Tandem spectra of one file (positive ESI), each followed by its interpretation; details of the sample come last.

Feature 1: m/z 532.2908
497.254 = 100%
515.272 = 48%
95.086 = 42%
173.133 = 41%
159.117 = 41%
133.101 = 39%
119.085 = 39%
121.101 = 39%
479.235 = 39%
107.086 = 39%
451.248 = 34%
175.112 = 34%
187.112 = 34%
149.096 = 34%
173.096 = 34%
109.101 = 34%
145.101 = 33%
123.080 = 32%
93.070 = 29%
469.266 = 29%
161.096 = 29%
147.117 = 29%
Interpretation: Ion formula C29H42NO8+; adduct and structure open. Eluted at 556 s.
Peaks:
497.254 C29H37O7+ (H2O + NH3 lost)
469.266 C24H39NO8+•
451.248 C28H35O5+ (CH7NO3 lost)
187.112 C13H15O+
175.112 C12H15O+
173.133 C13H17+
173.096 C12H13O+
161.096 C11H13O+
159.117 C12H15+
149.096 C10H13O+
147.117 C11H15+
145.101 C11H13+
133.101 C10H13+
123.080 C8H11O+
121.101 C9H13+
119.085 C9H11+
109.101 C8H13+
107.086 C8H11+
95.086 C7H11+
93.070 C7H9+

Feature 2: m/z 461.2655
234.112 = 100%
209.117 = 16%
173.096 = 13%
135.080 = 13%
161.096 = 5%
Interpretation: C25H37N2O6+; most likely C25H33NO6 as [M+NH4]+. No structure assigned. Likely class: Benzene and substituted derivatives. Eluted at 569 s.
Structure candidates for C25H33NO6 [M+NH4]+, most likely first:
20% CC(C)OCC(O)COc1ccc(C(C)(C)c2ccc(OCC3CNC(=O)O3)cc2)cc1 (in silico)
80% other
Peaks:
234.112 C13H16NO3+
209.117 C12H17O3+
173.096 C12H13O+
161.096 C11H13O+
135.080 C9H11O+

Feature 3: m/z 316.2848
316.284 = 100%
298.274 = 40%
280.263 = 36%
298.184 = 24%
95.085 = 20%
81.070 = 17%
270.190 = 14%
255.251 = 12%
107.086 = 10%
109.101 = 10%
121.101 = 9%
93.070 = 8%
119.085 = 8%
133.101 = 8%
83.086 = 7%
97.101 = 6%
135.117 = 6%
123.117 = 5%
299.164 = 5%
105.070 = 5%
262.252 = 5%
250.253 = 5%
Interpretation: Ion formula C18H38NO3+; adduct and structure open. Eluted at 568 s.
Peaks:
316.284 C18H38NO3+ precursor
298.274 C18H36NO2+ (H2O lost)
280.263 C18H34NO+ (2 H2O lost)
262.252 C18H32N+ (3 H2O lost)
250.253 C17H32N+ (CH6O3 lost)
135.117 C10H15+ (C8H23NO3 lost)
133.101 C10H13+ (C8H25NO3 lost)
123.117 C9H15+ (C9H23NO3 lost)
121.101 C9H13+ (C9H25NO3 lost)
119.085 C9H11+ (C9H27NO3 lost)
109.101 C8H13+
107.086 C8H11+
105.070 C8H9+
97.101 C7H13+
95.085 C7H11+
93.070 C7H9+
83.086 C6H11+
81.070 C6H9+

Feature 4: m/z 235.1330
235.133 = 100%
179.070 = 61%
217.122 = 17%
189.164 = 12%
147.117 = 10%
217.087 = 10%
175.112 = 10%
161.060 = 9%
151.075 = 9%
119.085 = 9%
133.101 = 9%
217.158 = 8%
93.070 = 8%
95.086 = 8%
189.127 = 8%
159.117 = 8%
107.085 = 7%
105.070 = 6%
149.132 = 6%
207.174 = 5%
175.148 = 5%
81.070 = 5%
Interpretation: Ion formula C14H19O3+; adduct and structure open. Eluted at 571 s.
Peaks:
235.133 C14H19O3+ precursor
217.122 C14H17O2+ (H2O lost)
189.127 C13H17O+ (CH2O2 lost)
179.070 C10H11O3+ (C4H8 lost)
175.112 C12H15O+ (C2H4O2 lost)
161.060 C10H9O2+ (C4H10O lost)
159.117 C12H15+ (C2H4O3 lost)
151.075 C9H11O2+ (C5H8O lost)
149.132 C11H17+ (C3H2O3 lost)
147.117 C11H15+ (C3H4O3 lost)
133.101 C10H13+ (C4H6O3 lost)
119.085 C9H11+ (C5H8O3 lost)
107.085 C8H11+ (C6H8O3 lost)
105.070 C8H9+ (C6H10O3 lost)
95.086 C7H11+ (C7H8O3 lost)
93.070 C7H9+ (C7H10O3 lost)
81.070 C6H9+ (C8H10O3 lost)

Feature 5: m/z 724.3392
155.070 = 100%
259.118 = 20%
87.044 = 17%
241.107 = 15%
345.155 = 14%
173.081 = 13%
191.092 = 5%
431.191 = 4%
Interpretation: C32H54NO17+; most likely C32H50O17 as [M+NH4]+. No structure assigned. Likely class: Carboxylic acids and derivatives. Eluted at 562 s.
Structure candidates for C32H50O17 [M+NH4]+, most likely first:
24% CC(O)CC(=O)OC(C)CC(=O)OC(C)CC(=O)OC(C)CC(=O)OC(C)CC(=O)OC(C)CC(=O)OC(C)CC(=O)OC(C)CC(=O)O (in silico)
76% other
Peaks:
431.191 C20H31O10+
345.155 C16H25O8+
259.118 C12H19O6+
241.107 C12H17O5+
191.092 C8H15O5+
173.081 C8H13O4+
155.070 C8H11O3+
87.044 C4H7O2+

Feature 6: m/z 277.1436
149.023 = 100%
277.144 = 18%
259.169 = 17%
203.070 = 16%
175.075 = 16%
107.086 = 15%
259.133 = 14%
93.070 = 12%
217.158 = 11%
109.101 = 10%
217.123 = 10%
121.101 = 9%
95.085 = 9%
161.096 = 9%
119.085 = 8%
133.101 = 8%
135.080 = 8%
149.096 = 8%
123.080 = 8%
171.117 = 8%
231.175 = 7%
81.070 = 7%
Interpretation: Ion formula C16H21O4+; adduct and structure open. Eluted at 559 s.
Peaks:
277.144 C16H21O4+ precursor
259.133 C16H19O3+ (H2O lost)
217.123 C14H17O2+ (C2H4O2 lost)
203.070 C12H11O3+ (C4H10O lost)
175.075 C11H11O2+ (C5H10O2 lost)
171.117 C13H15+ (C3H6O4 lost)
161.096 C11H13O+ (C5H8O3 lost)
149.096 C10H13O+ (C6H8O3 lost)
149.023 C8H5O3+ (C8H16O lost)
135.080 C9H11O+ (C7H10O3 lost)
133.101 C10H13+ (C6H8O4 lost)
123.080 C8H11O+ (C8H10O3 lost)
121.101 C9H13+ (C7H8O4 lost)
119.085 C9H11+ (C7H10O4 lost)
109.101 C8H13+ (C8H8O4 lost)
107.086 C8H11+ (C8H10O4 lost)
95.085 C7H11+ (C9H10O4 lost)
93.070 C7H9+ (C9H12O4 lost)
81.070 C6H9+ (C10H12O4 lost)

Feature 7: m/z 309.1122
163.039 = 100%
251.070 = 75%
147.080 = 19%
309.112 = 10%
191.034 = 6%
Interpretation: C19H17O4+; most likely C19H16O4 as [M+H]+. No structure assigned. Likely class: Coumarins and derivatives. Eluted at 553 s.
Peaks:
309.112 C19H17O4+ precursor
251.070 C16H11O3+ (C3H6O lost)
191.034 C10H7O4+ (C9H10 lost)
163.039 C9H7O3+ (C10H10O lost)
147.080 C10H11O+ (C9H6O3 lost)

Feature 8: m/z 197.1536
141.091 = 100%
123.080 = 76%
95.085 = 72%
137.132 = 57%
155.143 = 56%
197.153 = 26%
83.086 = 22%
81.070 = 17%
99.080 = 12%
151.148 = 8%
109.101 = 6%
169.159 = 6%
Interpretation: Ion formula C12H21O2+; adduct and structure open. Eluted at 575 s.
Peaks:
197.153 C12H21O2+ precursor
169.159 C11H21O+ (CO lost)
155.143 C10H19O+ (C2H2O lost)
151.148 C11H19+ (CH2O2 lost)
141.091 C8H13O2+ (C4H8 lost)
137.132 C10H17+ (C2H4O2 lost)
123.080 C8H11O+ (C4H10O lost)
109.101 C8H13+ (C4H8O2 lost)
99.080 C6H11O+ (C6H10O lost)
95.085 C7H11+ (C5H10O2 lost)
83.086 C6H11+ (C6H10O2 lost)
81.070 C6H9+ (C6H12O2 lost)

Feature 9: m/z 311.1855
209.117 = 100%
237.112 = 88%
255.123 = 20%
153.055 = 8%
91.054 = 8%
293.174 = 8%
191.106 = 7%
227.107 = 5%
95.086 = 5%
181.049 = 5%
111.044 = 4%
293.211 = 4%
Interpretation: Ion formula probably C17H27O5+. Eluted at 558 s.
Peaks:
293.174 C17H25O4+ (H2O lost)
255.123 C13H19O5+ (C4H8 lost)
237.112 C13H17O4+ (C4H10O lost)
227.107 C15H15O2+ (C2H12O3 lost)
209.117 C12H17O3+ (C5H10O2 lost)
191.106 C12H15O2+ (C5H12O3 lost)
181.049 C9H9O4+ (C8H18O lost)
153.055 C8H9O3+ (C9H18O2 lost)
111.044 C6H7O2+
95.086 C7H11+
91.054 C7H7+

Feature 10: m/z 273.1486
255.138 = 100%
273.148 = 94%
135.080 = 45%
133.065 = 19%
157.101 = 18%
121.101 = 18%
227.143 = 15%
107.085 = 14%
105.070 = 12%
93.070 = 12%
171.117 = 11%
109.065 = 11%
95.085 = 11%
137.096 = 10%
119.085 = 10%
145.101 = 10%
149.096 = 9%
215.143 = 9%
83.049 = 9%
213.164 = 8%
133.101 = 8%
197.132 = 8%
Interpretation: Ion formula C17H21O3+; adduct and structure open. May be an in-source fragment. Eluted at 568 s.
Peaks:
273.148 C17H21O3+ precursor
255.138 C17H19O2+ (H2O lost)
227.143 C16H19O+ (CH2O2 lost)
215.143 C15H19O+ (C2H2O2 lost)
197.132 C15H17+ (C2H4O3 lost)
171.117 C13H15+ (C4H6O3 lost)
157.101 C12H13+ (C5H8O3 lost)
149.096 C10H13O+ (C7H8O2 lost)
145.101 C11H13+ (C6H8O3 lost)
137.096 C9H13O+ (C8H8O2 lost)
135.080 C9H11O+ (C8H10O2 lost)
133.101 C10H13+ (C7H8O3 lost)
133.065 C9H9O+ (C8H12O2 lost)
121.101 C9H13+ (C8H8O3 lost)
119.085 C9H11+ (C8H10O3 lost)
109.065 C7H9O+ (C10H12O2 lost)
107.085 C8H11+ (C9H10O3 lost)
105.070 C8H9+ (C9H12O3 lost)
95.085 C7H11+ (C10H10O3 lost)
93.070 C7H9+ (C10H12O3 lost)
83.049 C5H7O+ (C12H14O2 lost)

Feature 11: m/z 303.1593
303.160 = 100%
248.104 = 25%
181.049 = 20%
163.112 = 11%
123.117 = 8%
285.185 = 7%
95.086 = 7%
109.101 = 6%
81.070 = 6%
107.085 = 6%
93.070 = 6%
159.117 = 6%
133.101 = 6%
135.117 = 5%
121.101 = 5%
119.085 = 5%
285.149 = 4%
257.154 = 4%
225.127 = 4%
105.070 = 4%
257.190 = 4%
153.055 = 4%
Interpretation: Ion formula C18H23O4+; adduct and structure open. Eluted at 574 s.
Peaks:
303.160 C18H23O4+ precursor
285.149 C18H21O3+ (H2O lost)
257.154 C17H21O2+ (CH2O2 lost)
248.104 C14H16O4+•
225.127 C16H17O+ (C2H6O3 lost)
181.049 C9H9O4+ (C9H14 lost)
163.112 C11H15O+ (C7H8O3 lost)
159.117 C12H15+ (C6H8O4 lost)
153.055 C8H9O3+ (C10H14O lost)
135.117 C10H15+ (C8H8O4 lost)
133.101 C10H13+ (C8H10O4 lost)
123.117 C9H15+ (C9H8O4 lost)
121.101 C9H13+ (C9H10O4 lost)
119.085 C9H11+ (C9H12O4 lost)
109.101 C8H13+ (C10H10O4 lost)
107.085 C8H11+ (C10H12O4 lost)
105.070 C8H9+ (C10H14O4 lost)
95.086 C7H11+
93.070 C7H9+
81.070 C6H9+

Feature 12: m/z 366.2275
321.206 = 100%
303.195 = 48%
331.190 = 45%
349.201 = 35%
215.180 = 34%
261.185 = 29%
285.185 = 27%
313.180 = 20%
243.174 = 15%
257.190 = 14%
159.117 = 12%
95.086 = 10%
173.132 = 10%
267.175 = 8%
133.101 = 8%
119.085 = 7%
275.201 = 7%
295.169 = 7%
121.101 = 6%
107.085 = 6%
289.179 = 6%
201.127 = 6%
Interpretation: C20H32NO5+; most likely C20H28O5 as [M+NH4]+. No structure assigned. Eluted at 566 s.
Peaks:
349.201 C20H29O5+ (NH3 lost)
331.190 C20H27O4+ (H2O + NH3 lost)
321.206 C19H29O4+ (CH3NO lost)
313.180 C20H25O3+ (2 H2O + NH3 lost)
303.195 C19H27O3+ (CH5NO2 lost)
295.169 C20H23O2+ (H9NO3 lost)
285.185 C19H25O2+ (CH7NO3 lost)
275.201 C18H27O2+ (C2H5NO3 lost)
267.175 C19H23O+ (CH9NO4 lost)
261.185 C17H25O2+ (C3H7NO3 lost)
257.190 C18H25O+ (C2H7NO4 lost)
243.174 C17H23O+ (C3H9NO4 lost)
215.180 C16H23+ (C4H9NO5 lost)
201.127 C14H17O+ (C6H15NO4 lost)
173.132 C13H17+ (C7H15NO5 lost)
159.117 C12H15+
133.101 C10H13+
121.101 C9H13+
119.085 C9H11+
107.085 C8H11+
95.086 C7H11+

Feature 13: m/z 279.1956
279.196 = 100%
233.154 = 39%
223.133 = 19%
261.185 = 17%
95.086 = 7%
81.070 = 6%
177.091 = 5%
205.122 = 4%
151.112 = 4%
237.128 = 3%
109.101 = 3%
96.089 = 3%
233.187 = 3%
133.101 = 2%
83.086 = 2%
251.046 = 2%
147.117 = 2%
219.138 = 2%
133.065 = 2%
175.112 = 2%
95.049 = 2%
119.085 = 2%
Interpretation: Ion formula C17H27O3+; adduct and structure open. Eluted at 577 s.
Peaks:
279.196 C17H27O3+ precursor
261.185 C17H25O2+ (H2O lost)
233.154 C15H21O2+ (C2H6O lost)
223.133 C13H19O3+ (C4H8 lost)
219.138 C14H19O2+ (C3H8O lost)
205.122 C13H17O2+ (C4H10O lost)
177.091 C11H13O2+ (C6H14O lost)
175.112 C12H15O+ (C5H12O2 lost)
151.112 C10H15O+ (C7H12O2 lost)
147.117 C11H15+ (C6H12O3 lost)
133.101 C10H13+ (C7H14O3 lost)
133.065 C9H9O+ (C8H18O2 lost)
119.085 C9H11+ (C8H16O3 lost)
109.101 C8H13+ (C9H14O3 lost)
95.086 C7H11+ (C10H16O3 lost)
95.049 C6H7O+ (C11H20O2 lost)
83.086 C6H11+ (C11H16O3 lost)
81.070 C6H9+ (C11H18O3 lost)

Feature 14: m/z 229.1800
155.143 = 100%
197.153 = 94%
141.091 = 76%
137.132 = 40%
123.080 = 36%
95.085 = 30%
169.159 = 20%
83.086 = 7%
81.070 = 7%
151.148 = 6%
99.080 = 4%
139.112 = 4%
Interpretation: C13H25O3+; most likely C13H24O3 as [M+H]+. No structure assigned. Eluted at 576 s.
Peaks:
197.153 C12H21O2+ (CH4O lost)
169.159 C11H21O+ (C2H4O2 lost)
155.143 C10H19O+ (C3H6O2 lost)
151.148 C11H19+ (C2H6O3 lost)
141.091 C8H13O2+ (C5H12O lost)
139.112 C9H15O+ (C4H10O2 lost)
137.132 C10H17+ (C3H8O3 lost)
123.080 C8H11O+ (C5H14O2 lost)
99.080 C6H11O+ (C7H14O2 lost)
95.085 C7H11+ (C6H14O3 lost)
83.086 C6H11+ (C7H14O3 lost)
81.070 C6H9+ (C7H16O3 lost)

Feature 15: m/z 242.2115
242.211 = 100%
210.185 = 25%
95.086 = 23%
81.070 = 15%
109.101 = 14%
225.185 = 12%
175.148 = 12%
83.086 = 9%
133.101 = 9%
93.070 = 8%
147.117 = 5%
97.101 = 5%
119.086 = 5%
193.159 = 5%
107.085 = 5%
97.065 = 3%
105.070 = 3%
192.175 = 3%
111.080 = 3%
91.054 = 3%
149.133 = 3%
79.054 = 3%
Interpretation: Ion formula C14H28NO2+; adduct and structure open. Eluted at 563 s.
Peaks:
242.211 C14H28NO2+ precursor
225.185 C14H25O2+ (NH3 lost)
210.185 C13H24NO+ (CH4O lost)
193.159 C13H21O+ (CH7NO lost)
192.175 C13H22N+ (CH6O2 lost)
175.148 C13H19+ (CH9NO2 lost)
149.133 C11H17+ (C3H11NO2 lost)
147.117 C11H15+ (C3H13NO2 lost)
133.101 C10H13+ (C4H15NO2 lost)
119.086 C9H11+ (C5H17NO2 lost)
111.080 C7H11O+ (C7H17NO lost)
109.101 C8H13+ (C6H15NO2 lost)
107.085 C8H11+ (C6H17NO2 lost)
105.070 C8H9+ (C6H19NO2 lost)
97.101 C7H13+ (C7H15NO2 lost)
97.065 C6H9O+ (C8H19NO lost)
95.086 C7H11+ (C7H17NO2 lost)
93.070 C7H9+ (C7H19NO2 lost)
91.054 C7H7+ (C7H21NO2 lost)
83.086 C6H11+ (C8H17NO2 lost)
81.070 C6H9+ (C8H19NO2 lost)
79.054 C6H7+ (C8H21NO2 lost)

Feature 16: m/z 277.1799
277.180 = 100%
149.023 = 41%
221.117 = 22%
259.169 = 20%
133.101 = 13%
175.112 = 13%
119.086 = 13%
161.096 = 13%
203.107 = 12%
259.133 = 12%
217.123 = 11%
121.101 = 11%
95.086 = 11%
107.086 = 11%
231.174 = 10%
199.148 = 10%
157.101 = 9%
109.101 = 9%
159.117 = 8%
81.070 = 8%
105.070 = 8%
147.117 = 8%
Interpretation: Ion formula C17H25O3+; adduct and structure open. Eluted at 553 s.
Peaks:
277.180 C17H25O3+ precursor
259.169 C17H23O2+ (H2O lost)
231.174 C16H23O+ (CH2O2 lost)
221.117 C13H17O3+ (C4H8 lost)
217.123 C14H17O2+ (C3H8O lost)
203.107 C13H15O2+ (C4H10O lost)
199.148 C15H19+ (C2H6O3 lost)
175.112 C12H15O+ (C5H10O2 lost)
161.096 C11H13O+ (C6H12O2 lost)
159.117 C12H15+ (C5H10O3 lost)
157.101 C12H13+ (C5H12O3 lost)
149.023 C8H5O3+ (C9H20 lost)
147.117 C11H15+ (C6H10O3 lost)
133.101 C10H13+ (C7H12O3 lost)
121.101 C9H13+ (C8H12O3 lost)
119.086 C9H11+ (C8H14O3 lost)
109.101 C8H13+ (C9H12O3 lost)
107.086 C8H11+ (C9H14O3 lost)
105.070 C8H9+ (C9H16O3 lost)
95.086 C7H11+ (C10H14O3 lost)
81.070 C6H9+ (C11H16O3 lost)

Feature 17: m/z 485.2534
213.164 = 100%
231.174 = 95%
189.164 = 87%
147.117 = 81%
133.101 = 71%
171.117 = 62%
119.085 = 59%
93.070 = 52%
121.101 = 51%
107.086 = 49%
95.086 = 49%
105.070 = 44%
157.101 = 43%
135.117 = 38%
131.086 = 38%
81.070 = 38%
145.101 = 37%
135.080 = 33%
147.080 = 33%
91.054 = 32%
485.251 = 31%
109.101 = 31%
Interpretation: Ion formula C28H37O7+; adduct and structure open. Eluted at 556 s.
Peaks:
485.251 C28H37O7+ precursor
231.174 C16H23O+
213.164 C16H21+
189.164 C14H21+
171.117 C13H15+
157.101 C12H13+
147.117 C11H15+
147.080 C10H11O+
145.101 C11H13+
135.117 C10H15+
135.080 C9H11O+
133.101 C10H13+
131.086 C10H11+
121.101 C9H13+
119.085 C9H11+
109.101 C8H13+
107.086 C8H11+
105.070 C8H9+
95.086 C7H11+
93.070 C7H9+
91.054 C7H7+
81.070 C6H9+

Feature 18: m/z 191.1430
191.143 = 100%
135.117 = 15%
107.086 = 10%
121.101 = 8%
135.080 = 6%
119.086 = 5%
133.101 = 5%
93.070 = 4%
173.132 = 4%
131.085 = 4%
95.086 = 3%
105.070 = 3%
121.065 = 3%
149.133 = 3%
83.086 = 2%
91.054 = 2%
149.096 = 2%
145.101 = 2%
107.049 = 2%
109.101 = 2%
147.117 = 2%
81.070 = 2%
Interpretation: Ion formula C13H19O+; adduct and structure open. Eluted at 577 s.
Peaks:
191.143 C13H19O+ precursor
173.132 C13H17+ (H2O lost)
149.133 C11H17+ (C2H2O lost)
149.096 C10H13O+ (C3H6 lost)
147.117 C11H15+ (C2H4O lost)
145.101 C11H13+ (C2H6O lost)
135.117 C10H15+ (C3H4O lost)
135.080 C9H11O+ (C4H8 lost)
133.101 C10H13+ (C3H6O lost)
131.085 C10H11+ (C3H8O lost)
121.101 C9H13+ (C4H6O lost)
121.065 C8H9O+ (C5H10 lost)
119.086 C9H11+ (C4H8O lost)
109.101 C8H13+ (C5H6O lost)
107.086 C8H11+ (C5H8O lost)
107.049 C7H7O+ (C6H12 lost)
105.070 C8H9+ (C5H10O lost)
95.086 C7H11+ (C6H8O lost)
93.070 C7H9+ (C6H10O lost)
91.054 C7H7+ (C6H12O lost)
83.086 C6H11+ (C7H8O lost)
81.070 C6H9+ (C7H10O lost)

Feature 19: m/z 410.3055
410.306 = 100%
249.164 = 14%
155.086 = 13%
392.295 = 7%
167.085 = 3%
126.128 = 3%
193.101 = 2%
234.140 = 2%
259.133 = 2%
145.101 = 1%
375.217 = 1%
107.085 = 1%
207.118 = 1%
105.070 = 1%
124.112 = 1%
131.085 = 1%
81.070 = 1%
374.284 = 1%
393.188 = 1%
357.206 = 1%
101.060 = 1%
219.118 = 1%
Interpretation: Ion formula C27H40NO2+; adduct and structure open. Eluted at 559 s.
Peaks:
410.306 C27H40NO2+ precursor
392.295 C27H38NO+ (H2O lost)
374.284 C27H36N+ (2 H2O lost)
249.164 C19H21+ (C8H19NO2 lost)
234.140 C18H18+•
207.118 C16H15+
193.101 C15H13+
167.085 C13H11+
155.086 C12H11+
145.101 C11H13+
131.085 C10H11+
126.128 C8H16N+
124.112 C8H14N+
107.085 C8H11+
105.070 C8H9+
101.060 C5H9O2+
81.070 C6H9+

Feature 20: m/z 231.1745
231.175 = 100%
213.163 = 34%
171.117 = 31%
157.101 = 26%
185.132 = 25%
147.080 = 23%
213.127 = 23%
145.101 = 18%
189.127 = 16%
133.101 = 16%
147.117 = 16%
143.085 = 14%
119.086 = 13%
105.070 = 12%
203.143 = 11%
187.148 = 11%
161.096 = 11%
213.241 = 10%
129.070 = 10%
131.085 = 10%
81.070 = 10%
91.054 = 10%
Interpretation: Ion formula C16H23O+; adduct and structure open. Eluted at 565 s.
Peaks:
231.175 C16H23O+ precursor
213.163 C16H21+ (H2O lost)
203.143 C14H19O+ (C2H4 lost)
189.127 C13H17O+ (C3H6 lost)
187.148 C14H19+ (C2H4O lost)
185.132 C14H17+ (C2H6O lost)
171.117 C13H15+ (C3H8O lost)
161.096 C11H13O+ (C5H10 lost)
157.101 C12H13+ (C4H10O lost)
147.117 C11H15+ (C5H8O lost)
147.080 C10H11O+ (C6H12 lost)
145.101 C11H13+ (C5H10O lost)
143.085 C11H11+ (C5H12O lost)
133.101 C10H13+ (C6H10O lost)
131.085 C10H11+ (C6H12O lost)
129.070 C10H9+ (C6H14O lost)
119.086 C9H11+ (C7H12O lost)
105.070 C8H9+ (C8H14O lost)
91.054 C7H7+ (C9H16O lost)
81.070 C6H9+ (C10H14O lost)

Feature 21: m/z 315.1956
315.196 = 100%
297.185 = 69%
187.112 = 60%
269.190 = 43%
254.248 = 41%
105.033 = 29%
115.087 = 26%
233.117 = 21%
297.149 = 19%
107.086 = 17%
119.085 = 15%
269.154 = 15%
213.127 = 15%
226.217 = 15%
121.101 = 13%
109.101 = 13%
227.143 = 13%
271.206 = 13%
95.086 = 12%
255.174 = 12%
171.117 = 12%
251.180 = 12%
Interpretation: Ion formula C20H27O3+; adduct and structure open. Eluted at 569 s.
Peaks:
315.196 C20H27O3+ precursor
297.185 C20H25O2+ (H2O lost)
271.206 C19H27O+ (CO2 lost)
269.190 C19H25O+ (CH2O2 lost)
269.154 C18H21O2+ (C2H6O lost)
255.174 C18H23O+ (C2H4O2 lost)
251.180 C19H23+ (CH2O2 + H2O lost)
233.117 C14H17O3+ (C6H10 lost)
227.143 C16H19O+ (C4H8O2 lost)
213.127 C15H17O+ (C5H10O2 lost)
187.112 C13H15O+ (C7H12O2 lost)
171.117 C13H15+ (C7H12O3 lost)
121.101 C9H13+ (C11H14O3 lost)
119.085 C9H11+ (C11H16O3 lost)
109.101 C8H13+
107.086 C8H11+
105.033 C7H5O+
95.086 C7H11+

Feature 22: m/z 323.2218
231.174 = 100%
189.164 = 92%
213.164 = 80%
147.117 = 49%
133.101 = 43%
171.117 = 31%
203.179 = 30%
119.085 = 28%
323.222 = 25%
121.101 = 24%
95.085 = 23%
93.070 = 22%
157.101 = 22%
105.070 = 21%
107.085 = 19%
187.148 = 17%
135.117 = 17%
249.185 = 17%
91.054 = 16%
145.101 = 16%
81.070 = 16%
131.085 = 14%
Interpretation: Ion formula C19H31O4+; adduct and structure open. Eluted at 556 s.
Peaks:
323.222 C19H31O4+ precursor
249.185 C16H25O2+ (C3H6O2 lost)
231.174 C16H23O+ (C3H8O3 lost)
213.164 C16H21+ (C3H10O4 lost)
203.179 C15H23+ (C4H8O4 lost)
189.164 C14H21+ (C5H10O4 lost)
187.148 C14H19+ (C5H12O4 lost)
171.117 C13H15+ (C6H16O4 lost)
157.101 C12H13+ (C7H18O4 lost)
147.117 C11H15+ (C8H16O4 lost)
145.101 C11H13+ (C8H18O4 lost)
135.117 C10H15+ (C9H16O4 lost)
133.101 C10H13+ (C9H18O4 lost)
131.085 C10H11+ (C9H20O4 lost)
121.101 C9H13+
119.085 C9H11+
107.085 C8H11+
105.070 C8H9+
95.085 C7H11+
93.070 C7H9+
91.054 C7H7+
81.070 C6H9+

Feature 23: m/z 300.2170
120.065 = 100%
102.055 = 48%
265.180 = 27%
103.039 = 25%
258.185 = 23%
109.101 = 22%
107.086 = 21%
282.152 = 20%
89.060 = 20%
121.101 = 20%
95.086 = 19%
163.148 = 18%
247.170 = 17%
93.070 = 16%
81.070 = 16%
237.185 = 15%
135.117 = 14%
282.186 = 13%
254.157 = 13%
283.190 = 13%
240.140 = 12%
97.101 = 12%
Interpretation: Ion formula C16H30NO4+; adduct and structure open. Eluted at 565 s.
Peaks:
283.190 C16H27O4+ (NH3 lost)
265.180 C16H25O3+ (H2O + NH3 lost)
237.185 C15H25O2+ (CH5NO2 lost)
163.148 C12H19+ (C4H11NO4 lost)
135.117 C10H15+ (C6H15NO4 lost)
121.101 C9H13+ (C7H17NO4 lost)
109.101 C8H13+ (C8H17NO4 lost)
107.086 C8H11+ (C8H19NO4 lost)
103.039 C4H7O3+ (C12H23NO lost)
97.101 C7H13+
95.086 C7H11+
93.070 C7H9+
81.070 C6H9+

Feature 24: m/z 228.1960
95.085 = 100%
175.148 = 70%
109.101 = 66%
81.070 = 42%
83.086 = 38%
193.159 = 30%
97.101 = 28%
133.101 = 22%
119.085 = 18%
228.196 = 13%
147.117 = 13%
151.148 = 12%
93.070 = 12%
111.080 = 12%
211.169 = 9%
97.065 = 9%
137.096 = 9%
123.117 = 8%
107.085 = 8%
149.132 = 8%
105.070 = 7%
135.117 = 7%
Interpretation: Ion formula C13H26NO2+; adduct and structure open. Likely class: Fatty Acyls. Eluted at 562 s.
Peaks:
228.196 C13H26NO2+ precursor
211.169 C13H23O2+ (NH3 lost)
193.159 C13H21O+ (H2O + NH3 lost)
175.148 C13H19+ (2 H2O + NH3 lost)
151.148 C11H19+ (C2H7NO2 lost)
149.132 C11H17+ (C2H9NO2 lost)
147.117 C11H15+ (C2H11NO2 lost)
135.117 C10H15+ (C3H11NO2 lost)
133.101 C10H13+ (C3H13NO2 lost)
123.117 C9H15+ (C4H11NO2 lost)
119.085 C9H11+ (C4H15NO2 lost)
111.080 C7H11O+ (C6H15NO lost)
109.101 C8H13+ (C5H13NO2 lost)
107.085 C8H11+ (C5H15NO2 lost)
105.070 C8H9+ (C5H17NO2 lost)
97.101 C7H13+ (C6H13NO2 lost)
97.065 C6H9O+ (C7H17NO lost)
95.085 C7H11+ (C6H15NO2 lost)
93.070 C7H9+ (C6H17NO2 lost)
83.086 C6H11+ (C7H15NO2 lost)
81.070 C6H9+ (C7H17NO2 lost)

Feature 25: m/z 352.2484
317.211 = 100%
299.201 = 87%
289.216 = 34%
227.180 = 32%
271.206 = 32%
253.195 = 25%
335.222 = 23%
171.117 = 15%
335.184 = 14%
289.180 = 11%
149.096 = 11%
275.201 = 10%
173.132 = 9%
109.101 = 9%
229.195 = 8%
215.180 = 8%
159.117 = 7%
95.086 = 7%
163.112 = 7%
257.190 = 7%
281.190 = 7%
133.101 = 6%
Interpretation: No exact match. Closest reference: Isolactarorufin, CC1(C)CC2C(C1)C(C)(O)C13CC1(COC3=O)C2O ([M+NH4]+ 284.1856), shifted by +68.0626 (+C5H8). Ion C20H34NO4+, neutral C20H30O4. The formula is firmer than the structure. Eluted at 573 s.
Peaks:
335.222 C20H31O4+ (NH3 lost)
317.211 C20H29O3+ (H2O + NH3 lost)
299.201 C20H27O2+ (2 H2O + NH3 lost)
289.216 C19H29O2+ (CH5NO2 lost)
281.190 C20H25O+ (H9NO3 lost)
271.206 C19H27O+ (CH7NO3 lost)
257.190 C18H25O+ (C2H9NO3 lost)
253.195 C19H25+ (CH9NO4 lost)
229.195 C17H25+ (C3H9NO4 lost)
227.180 C17H23+ (C3H11NO4 lost)
215.180 C16H23+ (C4H11NO4 lost)
173.132 C13H17+ (C7H17NO4 lost)
171.117 C13H15+ (C7H19NO4 lost)
163.112 C11H15O+ (C9H19NO3 lost)
159.117 C12H15+ (C8H19NO4 lost)
133.101 C10H13+
95.086 C7H11+

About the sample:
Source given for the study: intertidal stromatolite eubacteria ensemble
MS platform: Q Exactive
Preparation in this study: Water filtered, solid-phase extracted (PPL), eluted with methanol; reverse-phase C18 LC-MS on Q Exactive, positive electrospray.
Material: pool water (dissolved organic matter)
Site: S1
Setting: stromatolite barrage pool
Method: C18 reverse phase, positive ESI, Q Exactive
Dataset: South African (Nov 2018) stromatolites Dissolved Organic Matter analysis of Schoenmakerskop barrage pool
